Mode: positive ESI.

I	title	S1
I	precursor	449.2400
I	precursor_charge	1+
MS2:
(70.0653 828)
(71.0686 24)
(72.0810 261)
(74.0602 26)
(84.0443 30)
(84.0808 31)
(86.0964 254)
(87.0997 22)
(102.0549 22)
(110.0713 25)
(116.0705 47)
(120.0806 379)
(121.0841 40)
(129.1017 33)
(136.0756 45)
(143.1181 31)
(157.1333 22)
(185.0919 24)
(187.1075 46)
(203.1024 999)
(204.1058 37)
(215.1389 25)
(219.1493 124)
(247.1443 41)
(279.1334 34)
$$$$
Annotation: Likely formula C22H32N4O6 ([M+H]+, ion C22H33N4O6+). Class: Polypeptides. Estimated probability 0.97. RT = 1.7 min.
Chance of each structure for C22H32N4O6 [M+H]+: CC(C)C(N)C(=O)NC(Cc1ccccc1)C(=O)N1CCCC1C(=O)NC(CO)C(=O)O (in silico): 0.21; none of these: 0.79
Fragment ions: 70.0653: C4H8N+; 72.0810: C4H10N+; 86.0964: C5H12N+; 116.0705: C5H10NO2+; 120.0806: C8H10N+; 136.0756: C8H10NO+; 187.1075: C8H15N2O3+; 203.1024: C8H15N2O4+; 219.1493: C13H19N2O+; 247.1443: C14H19N2O2+

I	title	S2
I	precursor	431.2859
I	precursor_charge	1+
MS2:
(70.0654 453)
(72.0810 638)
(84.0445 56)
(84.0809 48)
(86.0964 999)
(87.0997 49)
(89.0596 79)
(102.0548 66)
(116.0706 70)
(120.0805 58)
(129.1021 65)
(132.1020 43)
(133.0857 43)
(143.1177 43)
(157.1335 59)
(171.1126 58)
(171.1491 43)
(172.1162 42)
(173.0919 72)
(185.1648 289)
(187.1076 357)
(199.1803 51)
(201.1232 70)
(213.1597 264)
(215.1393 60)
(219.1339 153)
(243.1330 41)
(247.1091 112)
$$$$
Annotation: Likely formula C20H38N4O6 ([M+H]+, ion C20H39N4O6+). Class: Polypeptides. Estimated probability 0.91. RT = 1.7 min.
Fragment ions: 70.0654: C4H8N+; 72.0810: C4H10N+; 84.0445: C4H6NO+; 84.0809: C5H10N+; 86.0964: C5H12N+; 89.0596: C4H9O2+; 102.0548: C4H8NO2+; 116.0706: C5H10NO2+; 120.0805: C8H10N+; 129.1021: C6H13N2O+; 132.1020: C6H14NO2+; 133.0857: C6H13O3+; 143.1177: C7H15N2O+; 157.1335: C8H17N2O+; 171.1126: C8H15N2O2+; 171.1491: C9H19N2O+; 173.0919: C7H13N2O3+; 185.1648: C10H21N2O+; 187.1076: C8H15N2O3+; 199.1803: C11H23N2O+; 201.1232: C9H17N2O3+; 213.1597: C11H21N2O2+; 215.1393: C10H19N2O3+; 219.1339: C9H19N2O4+; 243.1330: C11H19N2O4+

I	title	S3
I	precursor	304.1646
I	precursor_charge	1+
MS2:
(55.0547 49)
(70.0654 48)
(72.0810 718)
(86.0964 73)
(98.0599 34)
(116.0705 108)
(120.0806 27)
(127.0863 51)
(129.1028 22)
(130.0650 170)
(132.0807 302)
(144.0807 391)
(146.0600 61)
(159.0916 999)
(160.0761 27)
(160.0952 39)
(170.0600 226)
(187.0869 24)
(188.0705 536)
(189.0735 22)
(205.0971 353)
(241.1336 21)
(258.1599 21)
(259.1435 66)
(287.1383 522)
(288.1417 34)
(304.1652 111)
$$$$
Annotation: [M+H]+ of C16H21N3O3. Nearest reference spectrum Val-trp, CC(C)C(N)C(=O)NC(Cc1c[nH]c2ccccc12)C(=O)O; the fit is partial, so an isomer is as likely. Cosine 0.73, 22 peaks. RT = 1.8 min.
Fragment ions: 55.0547: C4H7+; 70.0654: C4H8N+; 72.0810: C4H10N+; 86.0964: C5H12N+; 116.0705: C5H10NO2+; 120.0806: C8H10N+; 127.0863: C6H11N2O+; 129.1028: C6H13N2O+; 130.0650: C9H8N+; 132.0807: C9H10N+; 144.0807: C10H10N+; 146.0600: C9H8NO+; 159.0916: C10H11N2+; 170.0600: C11H8NO+; 187.0869: C11H11N2O+; 188.0705: C11H10NO2+; 205.0971: C11H13N2O2+ (loss of C5H9NO); 258.1599: C15H20N3O+ (loss of CH2O2); 287.1383: C16H19N2O3+ (loss of NH3); 304.1652: C16H22N3O3+ (precursor)

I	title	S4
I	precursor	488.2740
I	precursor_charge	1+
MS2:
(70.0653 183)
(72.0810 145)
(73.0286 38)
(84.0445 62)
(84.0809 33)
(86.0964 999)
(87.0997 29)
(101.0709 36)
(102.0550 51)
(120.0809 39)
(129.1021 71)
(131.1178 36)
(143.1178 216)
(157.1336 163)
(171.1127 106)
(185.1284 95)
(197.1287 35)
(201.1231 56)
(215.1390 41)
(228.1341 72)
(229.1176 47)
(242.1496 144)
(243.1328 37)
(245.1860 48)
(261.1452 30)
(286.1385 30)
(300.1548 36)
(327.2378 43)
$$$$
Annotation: Likely formula C21H37N5O8 ([M+H]+, ion C21H38N5O8+). Estimated probability 0.93. RT = 1.8 min.
Fragment ions: 70.0653: C4H8N+; 72.0810: C4H10N+; 84.0445: C4H6NO+; 86.0964: C5H12N+; 102.0550: C4H8NO2+; 129.1021: C6H13N2O+; 143.1178: C7H15N2O+; 157.1336: C8H17N2O+; 171.1127: C8H15N2O2+; 185.1284: C9H17N2O2+; 201.1231: C9H17N2O3+; 215.1390: C10H19N2O3+; 228.1341: C10H18N3O3+; 229.1176: C10H17N2O4+; 242.1496: C11H20N3O3+; 245.1860: C12H25N2O3+; 327.2378: C16H31N4O3+

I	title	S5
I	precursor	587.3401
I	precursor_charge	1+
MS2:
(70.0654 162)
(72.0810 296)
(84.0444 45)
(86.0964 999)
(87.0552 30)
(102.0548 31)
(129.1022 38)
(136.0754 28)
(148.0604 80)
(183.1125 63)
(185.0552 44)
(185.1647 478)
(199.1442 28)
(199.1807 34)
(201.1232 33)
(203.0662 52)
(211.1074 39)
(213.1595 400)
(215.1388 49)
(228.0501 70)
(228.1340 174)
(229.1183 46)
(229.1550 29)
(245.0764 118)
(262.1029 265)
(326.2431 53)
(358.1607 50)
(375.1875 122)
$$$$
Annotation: Likely formula C26H46N6O9 ([M+H]+, ion C26H47N6O9+). Class: Polypeptides. Estimated probability 0.96. RT = 1.8 min.
Fragment ions: 70.0654: C4H8N+; 72.0810: C4H10N+; 84.0444: C4H6NO+; 86.0964: C5H12N+; 148.0604: C5H10NO4+; 183.1125: C9H15N2O2+; 185.0552: C7H9N2O4+; 185.1647: C10H21N2O+; 203.0662: C7H11N2O5+; 213.1595: C11H21N2O2+; 215.1388: C10H19N2O3+; 228.0501: C9H10NO6+; 228.1340: C10H18N3O3+; 229.1183: C10H17N2O4+; 245.0764: C9H13N2O6+; 262.1029: C9H16N3O6+; 326.2431: C17H32N3O3+; 358.1607: C15H24N3O7+; 375.1875: C15H27N4O7+

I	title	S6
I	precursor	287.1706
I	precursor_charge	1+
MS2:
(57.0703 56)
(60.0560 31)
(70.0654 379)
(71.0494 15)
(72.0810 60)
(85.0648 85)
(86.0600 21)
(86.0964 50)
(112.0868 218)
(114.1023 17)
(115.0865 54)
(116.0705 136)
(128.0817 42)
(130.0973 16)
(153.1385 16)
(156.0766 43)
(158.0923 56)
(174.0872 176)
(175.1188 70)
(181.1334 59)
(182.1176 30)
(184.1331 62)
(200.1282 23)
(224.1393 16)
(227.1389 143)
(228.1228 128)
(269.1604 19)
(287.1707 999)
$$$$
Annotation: Likely formula C12H22N4O4 ([M+H]+, ion C12H23N4O4+). Class: Carboxylic acids and derivatives. Estimated probability 0.98. RT = 1.8 min.
Fragment ions: 57.0703: C4H9+; 70.0654: C4H8N+; 72.0810: C4H10N+; 85.0648: C5H9O+; 86.0600: C4H8NO+; 86.0964: C5H12N+; 112.0868: C5H10N3+; 114.1023: C5H12N3+; 115.0865: C5H11N2O+; 116.0705: C5H10NO2+; 128.0817: C5H10N3O+; 130.0973: C5H12N3O+; 153.1385: C9H17N2+; 156.0766: C6H10N3O2+; 158.0923: C6H12N3O2+; 174.0872: C6H12N3O3+; 175.1188: C6H15N4O2+; 181.1334: C10H17N2O+; 182.1176: C10H16NO2+; 184.1331: C10H18NO2+; 200.1282: C10H18NO3+ (loss of C2H5N3O); 224.1393: C11H18N3O2+ (loss of CH5NO2); 227.1389: C11H19N2O3+ (loss of CH4N2O); 228.1228: C11H18NO4+ (loss of CH5N3); 269.1604: C12H21N4O3+ (loss of H2O); 287.1707: C12H23N4O4+ (precursor)

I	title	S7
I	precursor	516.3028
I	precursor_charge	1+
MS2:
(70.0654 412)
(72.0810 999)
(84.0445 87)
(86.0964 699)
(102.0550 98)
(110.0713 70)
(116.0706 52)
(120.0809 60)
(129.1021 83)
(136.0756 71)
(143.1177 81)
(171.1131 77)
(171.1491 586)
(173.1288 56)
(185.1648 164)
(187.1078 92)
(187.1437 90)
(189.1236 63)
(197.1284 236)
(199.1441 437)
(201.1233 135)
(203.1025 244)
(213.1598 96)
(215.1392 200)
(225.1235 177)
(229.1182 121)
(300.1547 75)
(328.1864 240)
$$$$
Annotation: Likely formula C23H41N5O8 ([M+H]+, ion C23H42N5O8+). Class: Carboxylic acids and derivatives. Estimated probability 0.95. RT = 1.8 min.
Fragment ions: 70.0654: C4H8N+; 72.0810: C4H10N+; 84.0445: C4H6NO+; 86.0964: C5H12N+; 102.0550: C4H8NO2+; 110.0713: C5H8N3+; 116.0706: C5H10NO2+; 120.0809: C8H10N+; 129.1021: C6H13N2O+; 136.0756: C8H10NO+; 143.1177: C7H15N2O+; 171.1131: C8H15N2O2+; 171.1491: C9H19N2O+; 173.1288: C8H17N2O2+; 185.1648: C10H21N2O+; 187.1078: C8H15N2O3+; 187.1437: C9H19N2O2+; 189.1236: C8H17N2O3+; 197.1284: C10H17N2O2+; 199.1441: C10H19N2O2+; 201.1233: C9H17N2O3+; 203.1025: C8H15N2O4+; 213.1598: C11H21N2O2+; 215.1392: C10H19N2O3+; 225.1235: C11H17N2O3+; 229.1182: C10H17N2O4+; 300.1547: C13H22N3O5+; 328.1864: C15H26N3O5+

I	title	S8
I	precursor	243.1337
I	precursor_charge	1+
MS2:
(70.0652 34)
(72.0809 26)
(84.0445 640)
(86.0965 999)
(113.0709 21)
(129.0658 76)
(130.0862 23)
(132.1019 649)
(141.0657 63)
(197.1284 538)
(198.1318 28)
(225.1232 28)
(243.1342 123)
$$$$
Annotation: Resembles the [M+H]+ spectrum of Pyroglutamylvaline (CC(C)C(NC(=O)C1CCC(=O)N1)C(=O)O, m/z 229.1183); the precursor differs by +CH2. Formula C11H18N2O4, [M+H]+. Probably one more CH2 (methylated form or homolog); the site is not known. The scaffold is a hypothesis. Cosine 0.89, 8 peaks. RT = 1.8 min.
Fragment ions: 70.0652: C4H8N+; 72.0809: C4H10N+; 84.0445: C4H6NO+; 86.0965: C5H12N+; 129.0658: C5H9N2O2+; 130.0862: C6H12NO2+; 132.1019: C6H14NO2+; 197.1284: C10H17N2O2+ (loss of CH2O2); 225.1232: C11H17N2O3+ (loss of H2O); 243.1342: C11H19N2O4+ (precursor)

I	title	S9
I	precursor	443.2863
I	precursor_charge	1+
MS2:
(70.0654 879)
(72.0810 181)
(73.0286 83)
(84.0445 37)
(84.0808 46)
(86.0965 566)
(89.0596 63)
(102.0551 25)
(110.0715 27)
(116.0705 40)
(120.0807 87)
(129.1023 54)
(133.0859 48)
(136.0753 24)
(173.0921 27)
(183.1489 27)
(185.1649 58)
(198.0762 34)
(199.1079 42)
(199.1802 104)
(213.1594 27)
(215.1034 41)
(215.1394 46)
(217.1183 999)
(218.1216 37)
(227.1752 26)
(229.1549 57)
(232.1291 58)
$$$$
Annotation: Likely formula C21H38N4O6 ([M+H]+, ion C21H39N4O6+). Class: Polypeptides. Estimated probability 0.96. RT = 1.8 min.
Chance of each structure for C21H38N4O6 [M+H]+: CCC(C)C(N)C(=O)NC(C(=O)N1CCCC1C(=O)NC(C(=O)O)C(C)O)C(C)CC (in silico): 0.05; CCC(C)C(NC(=O)C(N)CC(C)C)C(=O)N1CCCC1C(=O)NC(C(=O)O)C(C)O (in silico): 0.04; CCC(C)C(N)C(=O)NC(CC(C)C)C(=O)N1CCCC1C(=O)NC(C(=O)O)C(C)O (in silico): 0.03; none of these: 0.88
Fragment ions: 70.0654: C4H8N+; 72.0810: C4H10N+; 73.0286: C3H5O2+; 84.0808: C5H10N+; 86.0965: C5H12N+; 116.0705: C5H10NO2+; 120.0807: C8H10N+; 129.1023: C6H13N2O+; 185.1649: C10H21N2O+; 199.1079: C9H15N2O3+; 199.1802: C11H23N2O+; 215.1034: C9H15N2O4+; 215.1394: C10H19N2O3+; 217.1183: C9H17N2O4+; 229.1549: C11H21N2O3+; 232.1291: C9H18N3O4+

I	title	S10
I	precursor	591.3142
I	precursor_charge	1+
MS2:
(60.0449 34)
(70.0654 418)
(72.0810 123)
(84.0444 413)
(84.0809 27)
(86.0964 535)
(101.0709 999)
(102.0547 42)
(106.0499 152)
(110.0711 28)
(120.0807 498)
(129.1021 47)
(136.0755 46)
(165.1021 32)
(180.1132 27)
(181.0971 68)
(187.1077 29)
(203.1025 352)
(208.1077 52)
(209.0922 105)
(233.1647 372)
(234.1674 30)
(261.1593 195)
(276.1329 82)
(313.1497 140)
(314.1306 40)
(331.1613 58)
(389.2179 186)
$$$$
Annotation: Likely formula C28H42N6O8 ([M+H]+, ion C28H43N6O8+). Estimated probability 1.00. RT = 1.8 min.
Chance of each structure for C28H42N6O8 [M+H]+: CC(C)CC(N)C(=O)NC(Cc1ccccc1)C(=O)NC(CCC(N)=O)C(=O)N1CCCC1C(=O)NC(CO)C(=O)O (in silico): 0.13; none of these: 0.87
Fragment ions: 70.0654: C4H8N+; 72.0810: C4H10N+; 84.0444: C4H6NO+; 86.0964: C5H12N+; 101.0709: C4H9N2O+; 102.0547: C4H8NO2+; 106.0499: C3H8NO3+; 120.0807: C8H10N+; 129.1021: C6H13N2O+; 136.0755: C8H10NO+; 181.0971: C9H13N2O2+; 203.1025: C8H15N2O4+; 208.1077: C10H14N3O2+; 209.0922: C10H13N2O3+; 233.1647: C14H21N2O+; 261.1593: C15H21N2O2+; 313.1497: C13H21N4O5+; 331.1613: C13H23N4O6+

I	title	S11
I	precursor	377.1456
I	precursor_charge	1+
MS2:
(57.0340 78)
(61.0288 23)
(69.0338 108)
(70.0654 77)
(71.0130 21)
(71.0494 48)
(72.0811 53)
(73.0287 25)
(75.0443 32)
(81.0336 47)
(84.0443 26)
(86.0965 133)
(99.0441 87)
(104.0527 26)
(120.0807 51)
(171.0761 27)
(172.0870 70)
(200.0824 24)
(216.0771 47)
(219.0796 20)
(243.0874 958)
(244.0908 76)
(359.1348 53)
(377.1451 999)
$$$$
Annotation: [M+H]+ of C17H20N4O6. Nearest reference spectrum Riboflavin, Cc1cc2nc3c(O)nc(=O)nc-3n(CC(O)C(O)C(O)CO)c2cc1C; the fit is partial, so an isomer is as likely. Compound class: Organoheterocyclic compounds > Pteridines and derivatives. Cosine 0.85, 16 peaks. RT = 1.8 min.
Fragment ions: 57.0340: C3H5O+; 61.0288: C2H5O2+; 69.0338: C4H5O+; 71.0130: C3H3O2+; 71.0494: C4H7O+; 73.0287: C3H5O2+; 75.0443: C3H7O2+; 81.0336: C5H5O+; 99.0441: C5H7O2+; 172.0870: C10H10N3+; 200.0824: C11H10N3O+; 216.0771: C11H10N3O2+; 359.1348: C17H19N4O5+ (loss of H2O); 377.1451: C17H21N4O6+ (precursor)

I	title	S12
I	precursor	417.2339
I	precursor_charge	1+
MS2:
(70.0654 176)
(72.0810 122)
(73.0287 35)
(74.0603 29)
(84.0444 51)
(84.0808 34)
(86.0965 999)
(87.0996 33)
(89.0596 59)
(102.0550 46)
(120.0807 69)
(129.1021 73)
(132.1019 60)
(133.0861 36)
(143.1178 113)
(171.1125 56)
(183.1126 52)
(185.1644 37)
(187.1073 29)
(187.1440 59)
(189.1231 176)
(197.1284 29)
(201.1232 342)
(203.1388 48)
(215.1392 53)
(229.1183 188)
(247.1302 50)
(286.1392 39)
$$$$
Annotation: Likely formula C18H32N4O7 ([M+H]+, ion C18H33N4O7+). Class: Polypeptides. Estimated probability 0.97. RT = 1.9 min.
Fragment ions: 70.0654: C4H8N+; 72.0810: C4H10N+; 84.0444: C4H6NO+; 86.0965: C5H12N+; 89.0596: C4H9O2+; 102.0550: C4H8NO2+; 120.0807: C8H10N+; 129.1021: C6H13N2O+; 132.1019: C6H14NO2+; 143.1178: C7H15N2O+; 171.1125: C8H15N2O2+; 183.1126: C9H15N2O2+; 187.1440: C9H19N2O2+; 189.1231: C8H17N2O3+; 201.1232: C9H17N2O3+; 203.1388: C9H19N2O3+; 215.1392: C10H19N2O3+; 229.1183: C10H17N2O4+; 247.1302: C10H19N2O5+

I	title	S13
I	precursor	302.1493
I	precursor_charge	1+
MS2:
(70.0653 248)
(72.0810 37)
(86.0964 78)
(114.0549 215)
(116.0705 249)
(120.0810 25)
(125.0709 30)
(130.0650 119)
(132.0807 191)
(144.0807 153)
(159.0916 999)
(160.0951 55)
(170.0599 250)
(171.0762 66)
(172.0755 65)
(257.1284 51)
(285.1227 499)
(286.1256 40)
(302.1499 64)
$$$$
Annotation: Formula C16H19N3O3, ion [M+H]+. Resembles trp-pro (NC(Cc1c[nH]c2ccccc12)C(=O)N1CCCC1C(=O)O) but not peak for peak; possibly an isomer. Compound class: Organic acids and derivatives / Carboxylic acids and derivatives. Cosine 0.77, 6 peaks. RT = 1.9 min.
Fragment ions: 132.0807: C9H10N+; 144.0807: C10H10N+; 159.0916: C10H11N2+; 170.0599: C11H8NO+; 257.1284: C15H17N2O2+ (loss of CH3NO); 285.1227: C16H17N2O3+ (loss of NH3); 302.1499: C16H20N3O3+ (precursor)

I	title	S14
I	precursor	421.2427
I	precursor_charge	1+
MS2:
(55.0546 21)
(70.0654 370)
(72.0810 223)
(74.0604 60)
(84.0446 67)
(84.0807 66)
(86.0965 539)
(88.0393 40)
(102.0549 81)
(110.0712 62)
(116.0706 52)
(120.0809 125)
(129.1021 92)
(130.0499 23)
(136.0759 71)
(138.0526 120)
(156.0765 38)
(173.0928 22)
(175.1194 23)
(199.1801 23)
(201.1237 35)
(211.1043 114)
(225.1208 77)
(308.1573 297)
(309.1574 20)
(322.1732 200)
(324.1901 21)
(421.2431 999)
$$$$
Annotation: Likely formula C19H34N4O5 ([M+Na]+, ion C19H34N4NaO5+). Estimated probability 0.91. RT = 1.9 min.
Chance of each structure for C19H34N4O5 [M+Na]+: Ile-Gly-Leu-Pro, CCC(C)C(N)C(=O)NCC(=O)NC(CC(C)C)C(=O)N1CCCC1C(=O)O: 0.07; CCC(C)C(N)C(=O)NCC(=O)NC(C(=O)N1CCCC1C(=O)O)C(C)CC (in silico): 0.06; CCC(C)C(NC(=O)CNC(=O)C(N)CC(C)C)C(=O)N1CCCC1C(=O)O (in silico): 0.03; none of these: 0.84
Fragment ions: 70.0654: C4H8N+; 72.0810: C4H10N+; 74.0604: C3H8NO+; 84.0446: C4H6NO+; 84.0807: C5H10N+; 86.0965: C5H12N+; 88.0393: C3H6NO2+; 102.0549: C4H8NO2+; 110.0712: C5H8N3+; 116.0706: C5H10NO2+; 120.0809: C8H10N+; 129.1021: C6H13N2O+; 130.0499: C5H8NO3+; 136.0759: C8H10NO+; 138.0526: C5H9NNaO2+; 156.0765: C6H10N3O2+; 175.1194: C6H15N4O2+; 199.1801: C11H23N2O+; 201.1237: C9H17N2O3+; 225.1208: C9H18N2NaO3+; 308.1573: C13H23N3NaO4+; 322.1732: C14H25N3NaO4+ (loss of C5H9NO); 421.2431: C19H34N4NaO5+ (precursor)

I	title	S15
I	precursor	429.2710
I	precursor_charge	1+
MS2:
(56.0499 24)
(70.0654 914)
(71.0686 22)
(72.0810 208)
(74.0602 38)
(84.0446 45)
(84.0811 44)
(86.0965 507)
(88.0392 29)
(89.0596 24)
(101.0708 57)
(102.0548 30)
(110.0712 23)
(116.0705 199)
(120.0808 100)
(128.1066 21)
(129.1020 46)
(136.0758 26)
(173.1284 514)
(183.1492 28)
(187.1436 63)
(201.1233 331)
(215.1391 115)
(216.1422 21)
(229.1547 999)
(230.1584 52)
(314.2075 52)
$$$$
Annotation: Likely formula C20H36N4O6 ([M+H]+, ion C20H37N4O6+). Estimated probability 0.99. RT = 1.9 min.
Chance of each structure for C20H36N4O6 [M+H]+: CCC(C)C(NC(=O)C1CCCN1C(=O)C(NC(=O)C(N)C(C)O)C(C)C)C(=O)O (in silico): 0.09; CC(C)CC(NC(=O)C1CCCN1C(=O)C(NC(=O)C(N)C(C)O)C(C)C)C(=O)O (in silico): 0.03; none of these: 0.88
Fragment ions: 70.0654: C4H8N+; 72.0810: C4H10N+; 84.0446: C4H6NO+; 84.0811: C5H10N+; 86.0965: C5H12N+; 101.0708: C4H9N2O+; 116.0705: C5H10NO2+; 120.0808: C8H10N+; 129.1020: C6H13N2O+; 173.1284: C8H17N2O2+; 187.1436: C9H19N2O2+; 201.1233: C9H17N2O3+; 215.1391: C10H19N2O3+; 229.1547: C11H21N2O3+; 314.2075: C15H28N3O4+

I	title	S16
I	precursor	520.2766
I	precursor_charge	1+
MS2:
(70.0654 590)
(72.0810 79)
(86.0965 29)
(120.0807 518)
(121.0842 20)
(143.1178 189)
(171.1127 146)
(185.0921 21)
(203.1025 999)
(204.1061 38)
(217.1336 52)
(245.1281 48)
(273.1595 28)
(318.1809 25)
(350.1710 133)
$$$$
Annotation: Likely formula C25H37N5O7 ([M+H]+, ion C25H38N5O7+). Class: Polypeptides. Estimated probability 1.00. RT = 1.9 min.
Chance of each structure for C25H37N5O7 [M+H]+: CC(N)C(=O)NC(C(=O)NC(Cc1ccccc1)C(=O)N1CCCC1C(=O)NC(CO)C(=O)O)C(C)C (in silico): 0.14; none of these: 0.86
Fragment ions: 70.0654: C4H8N+; 72.0810: C4H10N+; 120.0807: C8H10N+; 143.1178: C7H15N2O+; 171.1127: C8H15N2O2+; 203.1025: C8H15N2O4+; 217.1336: C13H17N2O+; 245.1281: C14H17N2O2+; 350.1710: C17H24N3O5+

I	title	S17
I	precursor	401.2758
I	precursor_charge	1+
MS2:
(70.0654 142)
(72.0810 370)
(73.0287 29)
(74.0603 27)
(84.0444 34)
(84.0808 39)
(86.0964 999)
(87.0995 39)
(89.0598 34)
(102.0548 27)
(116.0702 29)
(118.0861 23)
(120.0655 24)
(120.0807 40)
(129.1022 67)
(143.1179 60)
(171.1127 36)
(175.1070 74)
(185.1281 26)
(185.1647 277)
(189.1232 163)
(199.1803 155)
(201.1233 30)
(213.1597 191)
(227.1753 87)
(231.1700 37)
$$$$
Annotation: Likely formula C19H36N4O5 ([M+H]+, ion C19H37N4O5+). Class: Polypeptides. Estimated probability 0.97. RT = 1.9 min.
Fragment ions: 70.0654: C4H8N+; 72.0810: C4H10N+; 86.0964: C5H12N+; 129.1022: C6H13N2O+; 143.1179: C7H15N2O+; 175.1070: C7H15N2O3+; 185.1647: C10H21N2O+; 189.1232: C8H17N2O3+; 199.1803: C11H23N2O+; 213.1597: C11H21N2O2+; 227.1753: C12H23N2O2+

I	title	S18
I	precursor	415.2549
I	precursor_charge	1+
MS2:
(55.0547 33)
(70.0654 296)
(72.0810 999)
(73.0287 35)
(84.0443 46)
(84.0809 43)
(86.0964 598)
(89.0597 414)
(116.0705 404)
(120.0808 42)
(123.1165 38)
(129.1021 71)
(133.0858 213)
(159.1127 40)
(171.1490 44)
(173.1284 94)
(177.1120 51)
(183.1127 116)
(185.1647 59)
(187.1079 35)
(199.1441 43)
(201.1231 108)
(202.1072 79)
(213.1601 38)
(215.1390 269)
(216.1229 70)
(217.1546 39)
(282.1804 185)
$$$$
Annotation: Likely formula C19H34N4O6 ([M+H]+, ion C19H35N4O6+). Estimated probability 0.95. RT = 1.9 min.
Fragment ions: 70.0654: C4H8N+; 72.0810: C4H10N+; 84.0443: C4H6NO+; 84.0809: C5H10N+; 86.0964: C5H12N+; 89.0597: C4H9O2+; 116.0705: C5H10NO2+; 120.0808: C8H10N+; 129.1021: C6H13N2O+; 133.0858: C6H13O3+; 171.1490: C9H19N2O+; 173.1284: C8H17N2O2+; 177.1120: C8H17O4+; 183.1127: C9H15N2O2+; 185.1647: C10H21N2O+; 199.1441: C10H19N2O2+; 201.1231: C9H17N2O3+; 202.1072: C9H16NO4+; 215.1390: C10H19N2O3+; 216.1229: C10H18NO4+; 282.1804: C14H24N3O3+

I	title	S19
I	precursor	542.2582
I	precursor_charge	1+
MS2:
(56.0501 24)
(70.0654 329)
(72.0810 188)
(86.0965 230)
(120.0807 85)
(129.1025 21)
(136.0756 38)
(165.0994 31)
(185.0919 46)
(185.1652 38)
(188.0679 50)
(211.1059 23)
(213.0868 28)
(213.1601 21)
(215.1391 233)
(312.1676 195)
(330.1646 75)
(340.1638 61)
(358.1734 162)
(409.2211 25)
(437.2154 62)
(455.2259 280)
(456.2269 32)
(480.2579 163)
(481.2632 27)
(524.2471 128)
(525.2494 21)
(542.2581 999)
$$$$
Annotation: Likely formula C25H37N5O7 ([M+Na]+, ion C25H37N5NaO7+). Class: Polypeptides. Another ion of the same compound would help confirm this. Estimated probability 0.90. RT = 1.9 min.
Fragment ions: 56.0501: C3H6N+; 70.0654: C4H8N+; 72.0810: C4H10N+; 86.0965: C5H12N+; 120.0807: C8H10N+; 129.1025: C6H13N2O+; 136.0756: C8H10NO+; 165.0994: C7H14N2NaO+; 185.0919: C8H13N2O3+; 185.1652: C10H21N2O+; 188.0679: C9H11NNaO2+; 211.1059: C8H16N2NaO3+; 213.0868: C9H13N2O4+; 213.1601: C11H21N2O2+; 215.1391: C10H19N2O3+; 437.2154: C22H30N4NaO4+; 455.2259: C22H32N4NaO5+ (loss of C3H5NO2); 480.2579: C24H35N5NaO4+ (loss of CH2O3); 524.2471: C25H35N5NaO6+ (loss of H2O); 542.2581: C25H37N5NaO7+ (precursor)

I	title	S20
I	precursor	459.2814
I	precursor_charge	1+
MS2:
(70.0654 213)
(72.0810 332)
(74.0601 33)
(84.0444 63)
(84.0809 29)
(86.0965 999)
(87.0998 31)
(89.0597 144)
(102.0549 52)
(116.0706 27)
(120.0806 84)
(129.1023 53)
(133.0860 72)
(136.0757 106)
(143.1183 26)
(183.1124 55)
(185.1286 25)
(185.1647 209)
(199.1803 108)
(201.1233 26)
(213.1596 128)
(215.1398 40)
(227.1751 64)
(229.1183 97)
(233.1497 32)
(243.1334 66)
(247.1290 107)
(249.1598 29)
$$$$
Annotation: The ion is C21H39N4O7+. Estimated probability 1.00. RT = 1.9 min.
Fragment ions: 70.0654: C4H8N+; 72.0810: C4H10N+; 84.0444: C4H6NO+; 86.0965: C5H12N+; 89.0597: C4H9O2+; 102.0549: C4H8NO2+; 120.0806: C8H10N+; 129.1023: C6H13N2O+; 133.0860: C6H13O3+; 136.0757: C8H10NO+; 183.1124: C9H15N2O2+; 185.1647: C10H21N2O+; 199.1803: C11H23N2O+; 213.1596: C11H21N2O2+; 215.1398: C10H19N2O3+; 227.1751: C12H23N2O2+; 229.1183: C10H17N2O4+; 243.1334: C11H19N2O4+; 247.1290: C10H19N2O5+

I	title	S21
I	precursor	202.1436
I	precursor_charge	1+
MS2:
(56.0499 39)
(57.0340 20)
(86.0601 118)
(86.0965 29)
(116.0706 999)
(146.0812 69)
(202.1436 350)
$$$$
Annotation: Ion formula probably C10H20NO3+. Another ion of the same compound would help confirm this. Estimated probability 0.69. RT = 2.0 min

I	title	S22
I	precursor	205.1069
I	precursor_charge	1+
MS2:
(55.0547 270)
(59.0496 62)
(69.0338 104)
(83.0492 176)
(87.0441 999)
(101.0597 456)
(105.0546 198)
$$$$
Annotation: Likely formula C9H16O5 ([M+H]+, ion C9H17O5+). Estimated probability 0.98. RT = 2.0 min.
Chance of each structure for C9H16O5 [M+H]+: 3-(3-hydroxybutanoyloxy)pentanoic acid, CCC(CC(=O)O)OC(=O)CC(C)O: 0.10; none of these: 0.90
Fragment ions: 55.0547: C4H7+; 59.0496: C3H7O+; 69.0338: C4H5O+; 83.0492: C5H7O+; 87.0441: C4H7O2+; 101.0597: C5H9O2+; 105.0546: C4H9O3+

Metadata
Source given for the study: environmental samples
MS platform: Q Exactive
Preparation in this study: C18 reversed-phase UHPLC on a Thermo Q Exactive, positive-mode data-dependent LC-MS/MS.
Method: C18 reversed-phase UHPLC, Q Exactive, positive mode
Title: EMP 500 Metabolomics
MassIVE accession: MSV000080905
